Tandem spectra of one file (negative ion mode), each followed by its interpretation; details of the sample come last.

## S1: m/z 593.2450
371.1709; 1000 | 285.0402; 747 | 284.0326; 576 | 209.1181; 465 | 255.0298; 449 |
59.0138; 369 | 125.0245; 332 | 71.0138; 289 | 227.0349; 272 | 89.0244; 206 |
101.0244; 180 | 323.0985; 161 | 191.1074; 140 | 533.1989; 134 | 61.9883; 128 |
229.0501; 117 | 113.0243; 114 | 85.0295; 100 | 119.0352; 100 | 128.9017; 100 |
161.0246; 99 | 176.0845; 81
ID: Tentative composition C26H41O15-. Energy setting: 27.5.
Peak assignments: m/z 371.1709 C18H27O8-; m/z 323.0985 C12H19O10-; m/z 285.0402 C15H9O6-; m/z 284.0326 C15H8O6-•; m/z 229.0501 C13H9O4-; m/z 227.0349 C13H7O4-; m/z 209.1181 C12H17O3-; m/z 191.1074 C12H15O2-; m/z 161.0246 C9H5O3-; m/z 125.0245 C6H5O3-; m/z 119.0352 C4H7O4-; m/z 113.0243 C5H5O3-; m/z 101.0244 C4H5O3-; m/z 89.0244 C3H5O3-; m/z 85.0295 C4H5O2-; m/z 71.0138 C3H3O2-; m/z 59.0138 C2H3O2-

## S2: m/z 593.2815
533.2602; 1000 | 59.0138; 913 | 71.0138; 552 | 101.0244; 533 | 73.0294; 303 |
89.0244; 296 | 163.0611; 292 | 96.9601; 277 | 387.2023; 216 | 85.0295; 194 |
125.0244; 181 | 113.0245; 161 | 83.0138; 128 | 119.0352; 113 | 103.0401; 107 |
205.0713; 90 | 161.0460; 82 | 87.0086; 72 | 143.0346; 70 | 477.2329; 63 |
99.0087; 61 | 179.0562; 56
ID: Ion formula C27H45O14-; adduct and structure open. Energy setting: 27.5.
Peak assignments: m/z 533.2602 C25H41O12- (loss of C2H4O2); m/z 477.2329 C22H37O11-; m/z 387.2023 C19H31O8-; m/z 205.0713 C8H13O6-; m/z 179.0562 C6H11O6-; m/z 163.0611 C6H11O5-; m/z 161.0460 C6H9O5-; m/z 143.0346 C6H7O4-; m/z 125.0244 C6H5O3-; m/z 119.0352 C4H7O4-; m/z 113.0245 C5H5O3-; m/z 103.0401 C4H7O3-; m/z 101.0244 C4H5O3-; m/z 99.0087 C4H3O3-; m/z 89.0244 C3H5O3-; m/z 87.0086 C3H3O3-; m/z 85.0295 C4H5O2-; m/z 83.0138 C4H3O2-; m/z 73.0294 C3H5O2-; m/z 71.0138 C3H3O2-; m/z 59.0138 C2H3O2-

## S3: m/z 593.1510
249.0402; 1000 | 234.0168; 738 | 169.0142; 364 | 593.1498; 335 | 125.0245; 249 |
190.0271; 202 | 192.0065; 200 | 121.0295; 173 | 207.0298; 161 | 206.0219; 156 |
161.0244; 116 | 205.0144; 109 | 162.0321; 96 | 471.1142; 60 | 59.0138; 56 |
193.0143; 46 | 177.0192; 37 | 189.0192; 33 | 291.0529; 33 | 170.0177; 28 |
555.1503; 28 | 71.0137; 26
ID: Ion C27H29O15-, likely [M-H]- of C27H30O15; structure open. Energy setting: 27.5.
Peak assignments: m/z 593.1498 C27H29O15- precursor; m/z 471.1142 C20H23O13-; m/z 249.0402 C12H9O6-; m/z 234.0168 C11H6O6-•; m/z 207.0298 C10H7O5-; m/z 206.0219 C10H6O5-•; m/z 193.0143 C9H5O5-; m/z 190.0271 C10H6O4-•; m/z 169.0142 C7H5O5-; m/z 161.0244 C9H5O3-; m/z 125.0245 C6H5O3-; m/z 121.0295 C7H5O2-; m/z 59.0138 C2H3O2-

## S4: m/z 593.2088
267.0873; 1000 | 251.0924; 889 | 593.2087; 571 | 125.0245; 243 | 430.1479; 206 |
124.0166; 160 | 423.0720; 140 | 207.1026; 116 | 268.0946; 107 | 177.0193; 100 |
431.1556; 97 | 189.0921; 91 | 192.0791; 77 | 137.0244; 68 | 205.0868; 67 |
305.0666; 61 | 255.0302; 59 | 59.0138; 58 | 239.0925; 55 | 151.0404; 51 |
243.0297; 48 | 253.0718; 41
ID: The ion is best explained as C25H37O16-. Energy setting: 27.5.
Peak assignments: m/z 593.2087 C25H37O16- precursor; m/z 431.1556 C19H27O11-; m/z 430.1479 C19H26O11-•; m/z 305.0666 C15H13O7-; m/z 268.0946 C13H16O6-•; m/z 267.0873 C13H15O6-; m/z 253.0718 C12H13O6-; m/z 251.0924 C13H15O5-; m/z 243.0297 C13H7O5-; m/z 239.0925 C12H15O5-; m/z 207.1026 C12H15O3-; m/z 205.0868 C12H13O3-; m/z 189.0921 C12H13O2-; m/z 177.0193 C9H5O4-; m/z 151.0404 C8H7O3-; m/z 137.0244 C7H5O3-; m/z 125.0245 C6H5O3-; m/z 124.0166 C6H4O3-•; m/z 59.0138 C2H3O2-

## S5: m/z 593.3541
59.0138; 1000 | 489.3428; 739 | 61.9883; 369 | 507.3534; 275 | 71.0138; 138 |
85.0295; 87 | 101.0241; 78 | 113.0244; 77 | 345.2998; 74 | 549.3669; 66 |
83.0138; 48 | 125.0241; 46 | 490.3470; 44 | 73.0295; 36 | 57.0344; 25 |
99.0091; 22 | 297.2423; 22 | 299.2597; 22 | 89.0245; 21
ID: Ion formula C29H53O12-; adduct and structure open. Energy setting: 27.5.
Peak assignments: m/z 507.3534 C26H51O9- (loss of C3H2O3); m/z 489.3428 C26H49O8-; m/z 125.0241 C6H5O3-; m/z 113.0244 C5H5O3-; m/z 101.0241 C4H5O3-; m/z 85.0295 C4H5O2-; m/z 83.0138 C4H3O2-; m/z 71.0138 C3H3O2-; m/z 59.0138 C2H3O2-

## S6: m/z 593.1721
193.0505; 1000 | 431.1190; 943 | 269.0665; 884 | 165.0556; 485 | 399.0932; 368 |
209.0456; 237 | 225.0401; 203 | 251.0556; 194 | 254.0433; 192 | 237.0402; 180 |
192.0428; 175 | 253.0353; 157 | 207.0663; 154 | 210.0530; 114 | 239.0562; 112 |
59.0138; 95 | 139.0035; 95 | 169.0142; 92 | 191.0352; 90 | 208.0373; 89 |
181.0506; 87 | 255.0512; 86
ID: Tentative composition C24H33O17-. Energy setting: 27.5.
Peak assignments: m/z 431.1190 C18H23O12-; m/z 399.0932 C17H19O11-; m/z 269.0665 C12H13O7-; m/z 255.0512 C11H11O7-; m/z 254.0433 C11H10O7-•; m/z 253.0353 C11H9O7-; m/z 251.0556 C12H11O6-; m/z 239.0562 C11H11O6-; m/z 237.0402 C11H9O6-; m/z 225.0401 C10H9O6-; m/z 210.0530 C10H10O5-•; m/z 209.0456 C10H9O5-; m/z 207.0663 C11H11O4-; m/z 193.0505 C10H9O4-; m/z 192.0428 C10H8O4-•; m/z 191.0352 C10H7O4-; m/z 181.0506 C9H9O4-; m/z 169.0142 C7H5O5-; m/z 165.0556 C9H9O3-; m/z 59.0138 C2H3O2-

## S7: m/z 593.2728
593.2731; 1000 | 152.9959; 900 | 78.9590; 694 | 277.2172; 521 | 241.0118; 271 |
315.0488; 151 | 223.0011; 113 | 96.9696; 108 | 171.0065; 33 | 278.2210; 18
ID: Fragments are those of a lysophosphatidylinositol. Mass fits LPI 18:3, C27H47O12P, as [M-H]-. Energy setting: 27.5.
Peak assignments: m/z 593.2731 C27H46O12P- precursor; m/z 315.0488 C9H16O10P-; m/z 277.2172 C18H29O2-; m/z 241.0118 C6H10O8P-; m/z 223.0011 C6H8O7P-; m/z 152.9959 C3H6O5P-; m/z 96.9696 H2O4P-; m/z 78.9590 O3P-

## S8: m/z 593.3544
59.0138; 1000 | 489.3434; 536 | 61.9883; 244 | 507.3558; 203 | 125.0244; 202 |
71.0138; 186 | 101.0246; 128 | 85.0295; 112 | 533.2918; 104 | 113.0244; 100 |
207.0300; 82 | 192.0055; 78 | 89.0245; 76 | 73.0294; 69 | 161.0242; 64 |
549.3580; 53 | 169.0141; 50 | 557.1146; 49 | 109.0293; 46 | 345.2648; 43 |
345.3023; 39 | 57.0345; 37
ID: Ion formula C29H53O12-; adduct and structure open. Energy setting: 27.5.
Peak assignments: m/z 507.3558 C26H51O9- (loss of C3H2O3); m/z 489.3434 C26H49O8-; m/z 345.2648 C19H37O5-; m/z 207.0300 C10H7O5-; m/z 169.0141 C7H5O5-; m/z 161.0242 C9H5O3-; m/z 125.0244 C6H5O3-; m/z 113.0244 C5H5O3-; m/z 109.0293 C6H5O2-; m/z 101.0246 C4H5O3-; m/z 89.0245 C3H5O3-; m/z 85.0295 C4H5O2-; m/z 73.0294 C3H5O2-; m/z 71.0138 C3H3O2-; m/z 59.0138 C2H3O2-

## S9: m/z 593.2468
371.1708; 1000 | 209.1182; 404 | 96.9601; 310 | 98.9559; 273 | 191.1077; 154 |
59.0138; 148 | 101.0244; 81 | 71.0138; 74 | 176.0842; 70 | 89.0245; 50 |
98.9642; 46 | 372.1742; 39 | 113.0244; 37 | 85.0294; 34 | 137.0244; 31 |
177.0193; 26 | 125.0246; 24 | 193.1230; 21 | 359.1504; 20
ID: Ion C26H41O15-, likely [M+CH3COO]- of C24H38O13; structure open. Energy setting: 27.5.
Peak assignments: m/z 371.1708 C18H27O8-; m/z 209.1182 C12H17O3-; m/z 191.1077 C12H15O2-; m/z 101.0244 C4H5O3-; m/z 89.0245 C3H5O3-; m/z 71.0138 C3H3O2-; m/z 59.0138 C2H3O2-

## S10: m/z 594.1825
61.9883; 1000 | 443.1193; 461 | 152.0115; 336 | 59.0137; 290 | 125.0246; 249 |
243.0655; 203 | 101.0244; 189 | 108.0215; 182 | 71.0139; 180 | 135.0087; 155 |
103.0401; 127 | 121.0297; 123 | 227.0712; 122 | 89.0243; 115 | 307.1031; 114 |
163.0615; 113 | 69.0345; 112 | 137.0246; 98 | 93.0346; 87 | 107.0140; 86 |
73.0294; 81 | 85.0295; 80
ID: Level 4: C27H32NO14-. Energy setting: 27.5.
Peak assignments: m/z 443.1193 C19H23O12-; m/z 307.1031 C12H19O9-; m/z 243.0655 C14H11O4-; m/z 227.0712 C14H11O3-; m/z 163.0615 C6H11O5-; m/z 152.0115 C7H4O4-•; m/z 137.0246 C7H5O3-; m/z 125.0246 C6H5O3-; m/z 121.0297 C7H5O2-; m/z 108.0215 C6H4O2-•; m/z 103.0401 C4H7O3-; m/z 101.0244 C4H5O3-; m/z 93.0346 C6H5O-; m/z 89.0243 C3H5O3-; m/z 85.0295 C4H5O2-; m/z 73.0294 C3H5O2-; m/z 71.0139 C3H3O2-; m/z 69.0345 C4H5O-; m/z 59.0137 C2H3O2-

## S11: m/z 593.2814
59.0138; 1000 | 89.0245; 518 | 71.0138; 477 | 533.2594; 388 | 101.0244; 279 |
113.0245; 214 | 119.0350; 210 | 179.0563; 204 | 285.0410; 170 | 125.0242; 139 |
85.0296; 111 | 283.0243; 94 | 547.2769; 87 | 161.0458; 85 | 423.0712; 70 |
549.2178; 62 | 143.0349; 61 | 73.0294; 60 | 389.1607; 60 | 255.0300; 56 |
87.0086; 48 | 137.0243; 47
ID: Ion formula C27H45O14-; adduct and structure open. Energy setting: 27.5.
Peak assignments: m/z 549.2178 C24H37O14- (loss of C3H8); m/z 547.2769 C26H43O12- (loss of CH2O2); m/z 533.2594 C25H41O12- (loss of C2H4O2); m/z 285.0410 C15H9O6-; m/z 179.0563 C6H11O6-; m/z 161.0458 C6H9O5-; m/z 143.0349 C6H7O4-; m/z 137.0243 C7H5O3-; m/z 125.0242 C6H5O3-; m/z 119.0350 C4H7O4-; m/z 113.0245 C5H5O3-; m/z 101.0244 C4H5O3-; m/z 89.0245 C3H5O3-; m/z 87.0086 C3H3O3-; m/z 85.0296 C4H5O2-; m/z 73.0294 C3H5O2-; m/z 71.0138 C3H3O2-; m/z 59.0138 C2H3O2-

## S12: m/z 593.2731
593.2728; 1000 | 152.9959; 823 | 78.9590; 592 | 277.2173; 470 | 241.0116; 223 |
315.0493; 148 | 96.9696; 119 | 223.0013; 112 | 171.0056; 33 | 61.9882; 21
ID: Lipid: LPI 18:3 (C27H47O12P, [M-H]-). Energy setting: 27.5.
Peak assignments: m/z 593.2728 C27H46O12P- precursor; m/z 315.0493 C9H16O10P-; m/z 277.2173 C18H29O2-; m/z 241.0116 C6H10O8P-; m/z 223.0013 C6H8O7P-; m/z 171.0056 C3H8O6P-; m/z 152.9959 C3H6O5P-; m/z 96.9696 H2O4P-; m/z 78.9590 O3P-

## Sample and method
Source given for the study: Ardisia japonica
Mass spectrometer: Q Exactive
Project: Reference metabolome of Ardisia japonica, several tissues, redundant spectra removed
